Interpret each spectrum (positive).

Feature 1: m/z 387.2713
- (178.1190 25%)
- (205.1306 100%) C10H18N2NaO+
- (206.1344 11%)
Result: The ion is C20H36N4NaO2+. Retention 211 s.

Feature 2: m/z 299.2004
- (95.0871 4%)
- (117.0251 4%)
- (117.0696 4%) C9H9+
- (121.1002 4%) C9H13+
- (129.0717 4%)
- (130.0759 6%)
- (131.0827 7%)
- (143.0841 8%)
- (145.1002 100%) C11H13+
- (145.1488 4%)
- (146.1032 11%)
- (147.1175 4%)
- (156.0954 4%)
- (157.0997 10%)
- (159.1169 4%) C12H15+
- (169.1019 14%) C13H13+
- (196.1175 5%)
- (197.1301 12%)
- (207.0716 3%)
- (207.1732 4%)
- (212.2379 11%)
- (217.1627 4%)
- (237.1636 4%) C18H21+ loss of C2H6O2
- (240.2325 10%)
- (259.0657 4%)
- (268.8522 3%)
- (282.1034 4%)
- (299.2001 48%) C20H27O2+ precursor
Result: The ion is C20H27O2+. Retention 308 s.

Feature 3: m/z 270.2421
- (95.0866 17%) C7H11+
- (131.0885 11%)
- (134.0035 6%)
- (167.9166 11%)
- (167.9924 13%)
- (178.1538 6%)
- (181.0915 16%)
- (188.0467 9%)
- (208.1998 18%)
- (218.0594 8%)
- (224.1489 13%)
- (224.2357 100%) C15H30N+ loss of CH2O2
- (225.2378 21%)
- (226.2341 11%)
- (235.7438 9%)
Result: The ion is C16H32NO2+. Retention 310 s.

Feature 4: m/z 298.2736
- (96.0895 5%)
- (107.0837 4%)
- (109.1004 8%) C8H13+
- (131.0825 6%)
- (133.0687 5%)
- (133.1014 14%) C10H13+
- (137.0948 4%)
- (145.1004 4%)
- (165.1603 4%)
- (169.0977 4%)
- (193.0925 4%)
- (195.1142 5%)
- (196.1354 5%)
- (197.1309 10%)
- (211.0984 4%)
- (211.1501 6%)
- (239.1332 4%)
- (252.2682 100%) C17H34N+ loss of CH2O2
- (253.1961 16%)
- (253.2751 31%)
- (254.2019 4%)
- (256.1321 4%)
- (265.0155 4%)
- (266.0271 4%)
- (268.2665 16%)
- (269.2543 4%)
- (281.0510 4%)
- (283.0561 4%)
Result: The ion is C18H36NO2+. Retention 343 s.

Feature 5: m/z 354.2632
- (97.0205 7%)
- (104.0561 7%)
- (119.9898 7%)
- (123.0788 11%)
- (137.0983 5%)
- (140.1040 7%)
- (141.0761 8%)
- (145.1008 7%) C11H13+
- (153.0065 6%)
- (154.1193 9%)
- (157.0548 6%)
- (164.1048 32%)
- (165.0867 23%)
- (171.0832 6%)
- (182.1166 100%) C10H16NO2+
- (182.1660 6%)
- (183.1042 15%) C13H13N+•
- (193.1033 6%)
- (200.0934 9%) C9H14NO4+
- (200.1268 31%) C10H18NO3+
- (213.0872 6%)
- (217.1638 6%)
- (224.1312 8%)
- (262.9286 6%)
- (294.2420 13%) C18H32NO2+ loss of C2H4O2
- (296.2953 9%)
- (309.3780 6%)
- (312.2515 6%) C18H34NO3+ loss of C2H2O
Result: The ion is C20H36NO4+. Retention 369 s.

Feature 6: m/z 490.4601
- (107.0835 3%)
- (182.1904 21%) C12H24N+
- (252.2326 11%) C16H30NO+
- (284.2935 100%) C18H38NO+
- (285.2969 23%)
- (364.3601 10%) C24H46NO+
- (365.3583 5%)
- (420.4192 56%) C28H54NO+ loss of C4H6O
- (421.4218 13%)
- (490.4614 10%) C32H60NO2+ precursor
Result: Formula only (level 4): ion C32H60NO2+; adduct uncertain. Retention 556 s.

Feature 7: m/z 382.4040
- (126.0926 1%)
- (130.1585 9%) C8H20N+
- (131.1632 4%)
- (169.9885 2%)
- (182.1874 1%)
- (191.0865 1%)
- (199.9668 1%)
- (201.9609 1%)
- (205.1810 1%)
- (208.1152 1%)
- (213.1556 1%)
- (257.2326 1%)
- (269.2058 1%)
- (270.2792 1%) C17H36NO+
- (271.2188 1%)
- (278.2693 1%)
- (298.3105 1%) C19H40NO+ loss of C6H12
- (300.2416 1%)
- (326.2424 1%)
- (326.3088 1%)
- (326.3408 13%) C21H44NO+ loss of C4H8
- (327.3448 3%)
- (329.3377 1%)
- (338.3425 2%) C22H44NO+ loss of C3H8
- (354.2724 1%)
- (369.2536 1%)
- (380.3885 6%)
- (382.4024 100%) C25H52NO+ precursor
Result: The ion is C25H52NO+. Retention 570 s.

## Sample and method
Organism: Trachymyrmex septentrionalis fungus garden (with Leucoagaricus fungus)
MS platform: maXis
Latitude and longitude as deposited: 34.92 N, 79.35 W
Method: UPLC C18 reversed phase, maXis Q-TOF, ESI positive
Material: fungus garden
Health: healthy
Setting: North Carolina (colony collection site)
Extract: dichloromethane-methanol 2:1
Data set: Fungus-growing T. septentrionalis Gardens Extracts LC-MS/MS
Keywords: Trachymyrmex septentrionalis
